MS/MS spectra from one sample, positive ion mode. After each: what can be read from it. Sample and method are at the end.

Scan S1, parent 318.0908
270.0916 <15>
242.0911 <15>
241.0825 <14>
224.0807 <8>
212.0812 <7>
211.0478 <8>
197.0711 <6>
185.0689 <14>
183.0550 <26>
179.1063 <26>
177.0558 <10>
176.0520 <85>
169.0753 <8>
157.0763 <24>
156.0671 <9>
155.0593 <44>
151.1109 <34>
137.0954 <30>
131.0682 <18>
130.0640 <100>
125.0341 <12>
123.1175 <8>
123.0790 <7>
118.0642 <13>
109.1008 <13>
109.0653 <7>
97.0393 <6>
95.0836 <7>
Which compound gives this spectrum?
C15H16N3O3S+; most likely C15H15N3O3S as [M+H]+. No structure assigned. Confidence 0.96. It comes off at 3.1 min.
Peak assignments: m/z 97.0393 C4H5N2O+; m/z 109.0653 C7H9O+; m/z 118.0642 C8H8N+; m/z 125.0341 C5H5N2O2+; m/z 130.0640 C9H8N+; m/z 137.0954 C9H13O+; m/z 155.0593 C10H7N2+; m/z 157.0763 C10H9N2+; m/z 169.0753 C11H9N2+; m/z 176.0520 C10H10NS+; m/z 183.0550 C11H7N2O+; m/z 197.0711 C12H9N2O+; m/z 212.0812 C12H10N3O+; m/z 224.0807 C13H10N3O+ (C2H6O2S lost); m/z 242.0911 C13H12N3O2+ (C2H4OS lost)

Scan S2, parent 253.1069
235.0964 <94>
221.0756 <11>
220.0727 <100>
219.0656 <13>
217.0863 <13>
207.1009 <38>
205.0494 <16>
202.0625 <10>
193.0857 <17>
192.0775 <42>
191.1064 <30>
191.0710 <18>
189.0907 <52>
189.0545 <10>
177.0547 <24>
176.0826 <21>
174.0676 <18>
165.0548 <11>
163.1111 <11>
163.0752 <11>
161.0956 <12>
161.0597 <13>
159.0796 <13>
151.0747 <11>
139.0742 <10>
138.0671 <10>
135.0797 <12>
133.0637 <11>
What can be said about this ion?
C13H17O5+; most likely C13H16O5 as [M+H]+. No structure assigned. Confidence 0.95. It comes off at 3.2 min.
Peak assignments: m/z 133.0637 C9H9O+; m/z 135.0797 C9H11O+; m/z 138.0671 C8H10O2+•; m/z 139.0742 C8H11O2+; m/z 151.0747 C9H11O2+; m/z 159.0796 C11H11O+ (C2H6O4 lost); m/z 161.0597 C10H9O2+ (C3H8O3 lost); m/z 161.0956 C11H13O+ (C2H4O4 lost); m/z 163.0752 C10H11O2+ (C3H6O3 lost); m/z 163.1111 C11H15O+ (C2H2O4 lost); m/z 165.0548 C9H9O3+ (C4H8O2 lost); m/z 174.0676 C11H10O2+•; m/z 176.0826 C11H12O2+•; m/z 177.0547 C10H9O3+ (C3H8O2 lost); m/z 189.0545 C11H9O3+ (C2H8O2 lost); m/z 189.0907 C12H13O2+ (CH2O2 + H2O lost); m/z 191.1064 C12H15O2+ (CH2O3 lost); m/z 192.0775 C11H12O3+•; m/z 193.0857 C11H13O3+ (C2H4O2 lost); m/z 205.0494 C11H9O4+ (C2H8O lost); m/z 207.1009 C12H15O3+ (CH2O2 lost); m/z 220.0727 C12H12O4+•; m/z 235.0964 C13H15O4+ (H2O lost)

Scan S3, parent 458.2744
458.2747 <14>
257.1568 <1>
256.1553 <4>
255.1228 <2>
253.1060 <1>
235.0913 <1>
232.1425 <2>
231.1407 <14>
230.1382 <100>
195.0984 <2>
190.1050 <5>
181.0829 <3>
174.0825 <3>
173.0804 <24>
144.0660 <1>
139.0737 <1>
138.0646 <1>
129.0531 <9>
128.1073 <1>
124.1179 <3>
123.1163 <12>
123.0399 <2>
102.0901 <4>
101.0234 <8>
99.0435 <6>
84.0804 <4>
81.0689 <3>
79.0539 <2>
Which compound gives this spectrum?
C23H40NO8+; most likely C23H39NO8 as [M+H]+. No structure assigned. Class: Carboxylic acids and derivatives. Confidence 0.92. It comes off at 3.4 min.
Peak assignments: m/z 84.0804 C5H10N+; m/z 99.0435 C5H7O2+; m/z 101.0234 C4H5O3+; m/z 123.1163 C9H15+; m/z 173.0804 C8H13O4+; m/z 230.1382 C11H20NO4+; m/z 458.2747 C23H40NO8+ precursor
Possible structures for C23H39NO8 [M+H]+ (probability): CCOC(=O)CCC(=O)OCCN1C(C)(C)CC(OC(=O)CCC(=O)OCC)CC1(C)C (in silico): 22%; other: 78%

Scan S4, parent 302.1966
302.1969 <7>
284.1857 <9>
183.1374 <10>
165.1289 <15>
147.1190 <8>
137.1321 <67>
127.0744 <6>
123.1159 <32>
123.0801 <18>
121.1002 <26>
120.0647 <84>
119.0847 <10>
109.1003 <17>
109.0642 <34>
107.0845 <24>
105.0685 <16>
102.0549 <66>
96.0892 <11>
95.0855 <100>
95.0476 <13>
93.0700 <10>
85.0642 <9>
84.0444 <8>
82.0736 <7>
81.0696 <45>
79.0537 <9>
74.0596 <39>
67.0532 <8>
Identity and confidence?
C15H28NO5+; most likely C15H27NO5 as [M+H]+. No structure assigned. Class: Carboxylic acids and derivatives. Confidence 0.97. It comes off at 3.5 min.
Peak assignments: m/z 67.0532 C5H7+; m/z 74.0596 C3H8NO+; m/z 79.0537 C6H7+; m/z 81.0696 C6H9+; m/z 84.0444 C4H6NO+; m/z 85.0642 C5H9O+; m/z 93.0700 C7H9+; m/z 95.0855 C7H11+; m/z 102.0549 C4H8NO2+; m/z 107.0845 C8H11+; m/z 109.0642 C7H9O+; m/z 109.1003 C8H13+; m/z 119.0847 C9H11+; m/z 120.0647 C4H10NO3+; m/z 121.1002 C9H13+; m/z 123.1159 C9H15+; m/z 127.0744 C7H11O2+; m/z 137.1321 C10H17+; m/z 183.1374 C11H19O2+; m/z 284.1857 C15H26NO4+ (H2O lost); m/z 302.1969 C15H28NO5+ precursor

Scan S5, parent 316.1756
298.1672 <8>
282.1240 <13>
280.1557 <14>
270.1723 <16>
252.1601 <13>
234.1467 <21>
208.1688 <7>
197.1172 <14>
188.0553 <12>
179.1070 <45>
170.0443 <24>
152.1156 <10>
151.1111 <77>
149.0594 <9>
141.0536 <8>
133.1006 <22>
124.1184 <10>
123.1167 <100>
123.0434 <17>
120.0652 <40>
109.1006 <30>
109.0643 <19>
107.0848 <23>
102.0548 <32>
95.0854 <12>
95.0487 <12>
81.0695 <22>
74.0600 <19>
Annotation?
C15H26NO6+; most likely C15H25NO6 as [M+H]+. No structure assigned. Class: Carboxylic acids and derivatives. Confidence 0.93. It comes off at 3.5 min.
Peak assignments: m/z 74.0600 C3H8NO+; m/z 81.0695 C6H9+; m/z 95.0487 C6H7O+; m/z 95.0854 C7H11+; m/z 102.0548 C4H8NO2+; m/z 107.0848 C8H11+; m/z 109.0643 C7H9O+; m/z 109.1006 C8H13+; m/z 120.0652 C4H10NO3+; m/z 123.1167 C9H15+; m/z 133.1006 C10H13+; m/z 141.0536 C7H9O3+; m/z 149.0594 C9H9O2+; m/z 151.1111 C10H15O+; m/z 170.0443 C7H8NO4+; m/z 179.1070 C11H15O2+; m/z 188.0553 C7H10NO5+; m/z 197.1172 C11H17O3+; m/z 208.1688 C13H22NO+

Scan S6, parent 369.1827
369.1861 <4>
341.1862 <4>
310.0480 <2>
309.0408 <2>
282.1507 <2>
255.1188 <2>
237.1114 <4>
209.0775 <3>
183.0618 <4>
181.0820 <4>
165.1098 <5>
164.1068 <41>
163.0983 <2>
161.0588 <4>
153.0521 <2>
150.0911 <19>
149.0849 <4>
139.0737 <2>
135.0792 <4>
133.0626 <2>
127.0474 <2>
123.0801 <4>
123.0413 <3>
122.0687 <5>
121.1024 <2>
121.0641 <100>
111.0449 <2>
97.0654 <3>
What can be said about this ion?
C21H25N2O4+; most likely C21H24N2O4 as [M+H]+. No structure assigned. Class: Carboxylic acids and derivatives. Confidence 0.96. It comes off at 3.6 min.
Peak assignments: m/z 121.0641 C8H9O+; m/z 150.0911 C9H12NO+; m/z 161.0588 C10H9O2+; m/z 164.1068 C10H14NO+; m/z 237.1114 C13H17O4+
Possible structures for C21H24N2O4 [M+H]+ (probability): COc1ccc(CC2NC(=O)C(Cc3ccc(OC)cc3)N(C)C2=O)cc1 (in silico): 16%; COc1ccc(CC2C(=O)N(C)C(Cc3ccc(O)cc3)C(=O)N2C)cc1 (in silico): 4%; other: 80%

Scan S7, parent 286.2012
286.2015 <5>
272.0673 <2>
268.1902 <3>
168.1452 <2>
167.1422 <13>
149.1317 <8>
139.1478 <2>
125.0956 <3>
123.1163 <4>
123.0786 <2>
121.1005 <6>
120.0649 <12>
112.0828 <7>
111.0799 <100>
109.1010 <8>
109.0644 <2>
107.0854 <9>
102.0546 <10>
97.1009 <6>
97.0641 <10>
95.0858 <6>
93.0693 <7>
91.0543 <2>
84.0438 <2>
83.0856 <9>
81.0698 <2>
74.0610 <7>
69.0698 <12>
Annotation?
The ion is C15H28NO4+. Confidence 1.00. It comes off at 4.0 min.
Peak assignments: m/z 69.0698 C5H9+; m/z 83.0856 C6H11+; m/z 93.0693 C7H9+; m/z 95.0858 C7H11+; m/z 97.0641 C6H9O+; m/z 97.1009 C7H13+; m/z 102.0546 C4H8NO2+; m/z 107.0854 C8H11+; m/z 109.1010 C8H13+; m/z 111.0799 C7H11O+; m/z 120.0649 C4H10NO3+; m/z 121.1005 C9H13+; m/z 149.1317 C11H17+; m/z 167.1422 C11H19O+; m/z 286.2015 C15H28NO4+ precursor

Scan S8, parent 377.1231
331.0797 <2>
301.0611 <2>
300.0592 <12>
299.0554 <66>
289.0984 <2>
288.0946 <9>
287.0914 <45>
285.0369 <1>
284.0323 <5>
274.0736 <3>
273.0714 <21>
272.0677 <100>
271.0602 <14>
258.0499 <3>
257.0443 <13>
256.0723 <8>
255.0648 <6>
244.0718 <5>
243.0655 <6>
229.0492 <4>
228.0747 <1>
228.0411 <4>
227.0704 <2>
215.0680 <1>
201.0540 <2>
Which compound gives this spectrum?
C19H21O8+; most likely C19H20O8 as [M+H]+. No structure assigned. Class: Benzene and substituted derivatives. Confidence 1.00. It comes off at 4.3 min.
Peak assignments: m/z 229.0492 C13H9O4+; m/z 255.0648 C15H11O4+; m/z 257.0443 C14H9O5+; m/z 271.0602 C15H11O5+; m/z 272.0677 C15H12O5+•; m/z 287.0914 C16H15O5+ (C3H6O3 lost)
Possible structures for C19H20O8 [M+H]+ (probability): Ethyl Asterrate, CCOC(=O)c1c(O)cc(C)cc1Oc1c(OC)cc(O)cc1C(=O)OC: 46%; Pestalotione D, CCOC(=O)c1c(O)cc(C)cc1Oc1c(O)cc(OC)cc1C(=O)OC: 6%; other: 48%

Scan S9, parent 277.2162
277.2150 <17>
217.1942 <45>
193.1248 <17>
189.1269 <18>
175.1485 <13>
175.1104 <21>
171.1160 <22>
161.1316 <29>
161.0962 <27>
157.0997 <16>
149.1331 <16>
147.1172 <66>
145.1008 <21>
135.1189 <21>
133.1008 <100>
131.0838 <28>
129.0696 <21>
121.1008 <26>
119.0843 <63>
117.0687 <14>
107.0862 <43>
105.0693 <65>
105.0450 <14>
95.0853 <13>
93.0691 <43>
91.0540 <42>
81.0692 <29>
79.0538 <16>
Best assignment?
The ion is C18H29O2+. Confidence 1.00. It comes off at 4.3 min.
Peak assignments: m/z 79.0538 C6H7+; m/z 81.0692 C6H9+; m/z 91.0540 C7H7+; m/z 93.0691 C7H9+; m/z 95.0853 C7H11+; m/z 105.0693 C8H9+; m/z 107.0862 C8H11+; m/z 117.0687 C9H9+; m/z 119.0843 C9H11+; m/z 121.1008 C9H13+; m/z 129.0696 C10H9+; m/z 133.1008 C10H13+; m/z 145.1008 C11H13+; m/z 147.1172 C11H15+; m/z 161.0962 C11H13O+; m/z 161.1316 C12H17+; m/z 175.1104 C12H15O+; m/z 175.1485 C13H19+; m/z 189.1269 C13H17O+ (C5H12O lost); m/z 217.1942 C16H25+ (C2H4O2 lost); m/z 277.2150 C18H29O2+ precursor

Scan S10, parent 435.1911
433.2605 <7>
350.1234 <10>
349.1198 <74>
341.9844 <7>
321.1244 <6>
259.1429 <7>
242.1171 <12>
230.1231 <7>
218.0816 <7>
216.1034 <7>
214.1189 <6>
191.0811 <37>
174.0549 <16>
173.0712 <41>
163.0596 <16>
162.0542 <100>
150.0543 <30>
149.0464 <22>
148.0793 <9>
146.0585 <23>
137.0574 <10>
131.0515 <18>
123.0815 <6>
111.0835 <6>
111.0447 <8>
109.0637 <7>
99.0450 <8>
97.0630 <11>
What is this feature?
The ion is C25H27N2O5+. Class: Carboxylic acids and derivatives. Confidence 0.92. It comes off at 4.4 min.
Peak assignments: m/z 109.0637 C7H9O+; m/z 149.0464 C8H7NO2+•; m/z 150.0543 C8H8NO2+; m/z 162.0542 C9H8NO2+; m/z 173.0712 C10H9N2O+; m/z 174.0549 C10H8NO2+; m/z 191.0811 C10H11N2O2+; m/z 242.1171 C15H16NO2+; m/z 259.1429 C15H19N2O2+

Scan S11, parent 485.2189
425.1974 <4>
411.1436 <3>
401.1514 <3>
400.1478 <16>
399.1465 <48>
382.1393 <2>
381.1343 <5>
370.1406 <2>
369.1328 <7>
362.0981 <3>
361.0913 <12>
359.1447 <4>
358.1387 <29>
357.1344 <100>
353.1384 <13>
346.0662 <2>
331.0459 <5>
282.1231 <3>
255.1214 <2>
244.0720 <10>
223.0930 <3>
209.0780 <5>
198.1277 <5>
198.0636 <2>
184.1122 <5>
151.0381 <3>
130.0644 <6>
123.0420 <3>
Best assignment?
C28H29N4O4+; most likely C28H28N4O4 as [M+H]+. No structure assigned. Class: Indoles and derivatives. Confidence 0.90. It comes off at 4.4 min.
Peak assignments: m/z 130.0644 C9H8N+; m/z 184.1122 C13H14N+; m/z 198.1277 C14H16N+; m/z 353.1384 C22H17N4O+; m/z 357.1344 C21H17N4O2+; m/z 361.0913 C19H13N4O4+; m/z 369.1328 C22H17N4O2+; m/z 381.1343 C23H17N4O2+
Possible structures for C28H28N4O4 [M+H]+ (probability): 5-N-Acetyl-15b-hydroxyardeemin, C=CC(C)(C)C12CC3(O)c4nc5ccccc5c(=O)n4C(C)C(=O)N3C1N(C(C)=O)c1ccccc12: 49%; 5-N-acetyl-16alpha-hydroxyardeemin, C=CC(C)(C)C12c3ccccc3N(C(C)=O)C1N1C(=O)C(C)n3c(nc4ccccc4c3=O)C1C2O: 14%; other: 37%

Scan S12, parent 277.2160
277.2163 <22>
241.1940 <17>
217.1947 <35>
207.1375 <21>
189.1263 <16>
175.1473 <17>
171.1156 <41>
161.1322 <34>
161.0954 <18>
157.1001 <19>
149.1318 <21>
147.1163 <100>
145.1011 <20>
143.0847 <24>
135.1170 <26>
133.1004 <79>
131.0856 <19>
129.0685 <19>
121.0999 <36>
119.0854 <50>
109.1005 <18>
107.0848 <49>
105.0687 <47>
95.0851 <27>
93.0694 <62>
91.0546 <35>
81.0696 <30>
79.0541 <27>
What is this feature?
The ion is C18H29O2+. Confidence 1.00. It comes off at 4.8 min.
Peak assignments: m/z 79.0541 C6H7+; m/z 81.0696 C6H9+; m/z 91.0546 C7H7+; m/z 93.0694 C7H9+; m/z 95.0851 C7H11+; m/z 105.0687 C8H9+; m/z 107.0848 C8H11+; m/z 109.1005 C8H13+; m/z 119.0854 C9H11+; m/z 121.0999 C9H13+; m/z 129.0685 C10H9+; m/z 131.0856 C10H11+; m/z 133.1004 C10H13+; m/z 135.1170 C10H15+; m/z 143.0847 C11H11+; m/z 145.1011 C11H13+; m/z 147.1163 C11H15+; m/z 149.1318 C11H17+; m/z 161.0954 C11H13O+; m/z 161.1322 C12H17+; m/z 175.1473 C13H19+; m/z 189.1263 C13H17O+ (C5H12O lost); m/z 207.1375 C13H19O2+ (C5H10 lost); m/z 217.1947 C16H25+ (C2H4O2 lost); m/z 241.1940 C18H25+ (2 H2O lost); m/z 277.2163 C18H29O2+ precursor

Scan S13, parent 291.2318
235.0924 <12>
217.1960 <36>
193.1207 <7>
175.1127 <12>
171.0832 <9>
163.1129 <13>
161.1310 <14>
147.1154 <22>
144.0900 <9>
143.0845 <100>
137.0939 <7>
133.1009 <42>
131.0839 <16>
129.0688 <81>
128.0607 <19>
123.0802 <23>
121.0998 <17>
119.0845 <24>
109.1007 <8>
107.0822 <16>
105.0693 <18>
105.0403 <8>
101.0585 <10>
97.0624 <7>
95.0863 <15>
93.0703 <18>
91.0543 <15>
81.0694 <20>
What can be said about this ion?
The ion is C19H31O2+. Confidence 1.00. It comes off at 4.8 min.
Peak assignments: m/z 81.0694 C6H9+; m/z 91.0543 C7H7+; m/z 93.0703 C7H9+; m/z 101.0585 C5H9O2+; m/z 105.0693 C8H9+; m/z 109.1007 C8H13+; m/z 119.0845 C9H11+; m/z 128.0607 C10H8+•; m/z 129.0688 C10H9+; m/z 133.1009 C10H13+; m/z 143.0845 C11H11+; m/z 147.1154 C11H15+; m/z 161.1310 C12H17+; m/z 193.1207 C12H17O2+ (C7H14 lost)
Possible structures for C19H30O2 [M+H]+ (probability): Dihydrotestosterone, CC12CCC3C(CCC4CC(=O)CCC43C)C1CCC2O: 7%; Androsterone, CC12CCC3C(CCC4CC(O)CCC43C)C1CCC2=O: 5%; other: 88%

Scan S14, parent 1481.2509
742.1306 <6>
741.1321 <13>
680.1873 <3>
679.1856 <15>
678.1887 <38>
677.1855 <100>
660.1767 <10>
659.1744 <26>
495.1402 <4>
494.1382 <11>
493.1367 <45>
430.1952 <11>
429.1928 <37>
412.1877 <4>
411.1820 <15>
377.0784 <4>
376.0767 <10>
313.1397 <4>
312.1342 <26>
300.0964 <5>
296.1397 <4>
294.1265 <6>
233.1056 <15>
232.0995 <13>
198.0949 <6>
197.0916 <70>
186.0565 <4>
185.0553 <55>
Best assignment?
[2M+H]+, C32H32N6O7S4, CC(C)C12C(=O)N3C4Nc5ccccc5C4(C45c6ccccc6NC4N4C(=O)C6(CO)N(C)C(=O)C4(C5O)S6=S)C(O)C3(C(=O)N1C)S2=S, Preussiadin A 130040 [level 2]. Belongs to Organoheterocyclic compounds / Indoles and derivatives. It comes off at 5.0 min.

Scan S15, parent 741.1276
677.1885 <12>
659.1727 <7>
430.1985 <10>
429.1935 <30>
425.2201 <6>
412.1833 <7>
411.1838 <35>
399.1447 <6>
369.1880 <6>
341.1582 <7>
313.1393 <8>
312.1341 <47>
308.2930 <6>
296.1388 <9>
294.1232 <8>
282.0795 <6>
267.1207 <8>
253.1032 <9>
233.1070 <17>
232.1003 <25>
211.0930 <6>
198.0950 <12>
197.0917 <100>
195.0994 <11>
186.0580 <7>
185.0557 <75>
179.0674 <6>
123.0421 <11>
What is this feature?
C32H32N6O7S4, [M+H]+: Preussiadin A 130040 or an isomer (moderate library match). CC(C)C12C(=O)N3C4Nc5ccccc5C4(C45c6ccccc6NC4N4C(=O)C6(CO)N(C)C(=O)C4(C5O)S6=S)C(O)C3(C(=O)N1C)S2=S Could also be Leptosin C (CC(C)C12SSC3(C(=O)N1C)C(O)C1(C45c6ccccc6NC4N4C(=O)C6(CO)SSC4(C(=O)N6C)C5O)c4ccccc4NC1N3C2=O). Belongs to Organoheterocyclic compounds > Indoles and derivatives. It comes off at 5.1 min.

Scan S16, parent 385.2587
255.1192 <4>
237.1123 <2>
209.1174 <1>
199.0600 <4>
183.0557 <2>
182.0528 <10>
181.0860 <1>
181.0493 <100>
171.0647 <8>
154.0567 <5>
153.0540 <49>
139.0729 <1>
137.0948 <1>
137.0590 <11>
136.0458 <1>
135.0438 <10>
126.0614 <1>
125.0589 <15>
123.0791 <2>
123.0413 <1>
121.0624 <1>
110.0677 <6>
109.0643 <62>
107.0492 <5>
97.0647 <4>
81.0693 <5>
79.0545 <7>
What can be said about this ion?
C21H37O6+; most likely C21H36O6 as [M+H]+. No structure assigned. Confidence 0.96. It comes off at 6.0 min.
Peak assignments: m/z 79.0545 C6H7+; m/z 81.0693 C6H9+; m/z 97.0647 C6H9O+; m/z 107.0492 C7H7O+; m/z 109.0643 C7H9O+; m/z 125.0589 C7H9O2+; m/z 135.0438 C8H7O2+; m/z 137.0590 C8H9O2+; m/z 153.0540 C8H9O3+; m/z 171.0647 C8H11O4+; m/z 181.0493 C9H9O4+; m/z 199.0600 C9H11O5+
Possible structures for C21H36O6 [M+H]+ (probability): tributyl cyclohexane-1,2,3-tricarboxylate, CCCCOC(=O)C1CCCC(C(=O)OCCCC)C1C(=O)OCCCC: 22%; tributyl cyclohexane-1,2,4-tricarboxylate, CCCCOC(=O)C1CCC(C(=O)OCCCC)C(C(=O)OCCCC)C1: 15%; tris(2-methylpropyl) cyclohexane-1,2,3-tricarboxylate, CC(C)COC(=O)C1CCCC(C(=O)OCC(C)C)C1C(=O)OCC(C)C: 9%; tributyl cyclohexane-1,3,5-tricarboxylate, CCCCOC(=O)C1CC(C(=O)OCCCC)CC(C(=O)OCCCC)C1: 6%; tris(2-methylpropyl) cyclohexane-1,2,4-tricarboxylate, CC(C)COC(=O)C1CCC(C(=O)OCC(C)C)C(C(=O)OCC(C)C)C1: 6%; other: 42%

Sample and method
Organism: Pseudogymnoascus pannorum
Instrument: impact HD
Preparation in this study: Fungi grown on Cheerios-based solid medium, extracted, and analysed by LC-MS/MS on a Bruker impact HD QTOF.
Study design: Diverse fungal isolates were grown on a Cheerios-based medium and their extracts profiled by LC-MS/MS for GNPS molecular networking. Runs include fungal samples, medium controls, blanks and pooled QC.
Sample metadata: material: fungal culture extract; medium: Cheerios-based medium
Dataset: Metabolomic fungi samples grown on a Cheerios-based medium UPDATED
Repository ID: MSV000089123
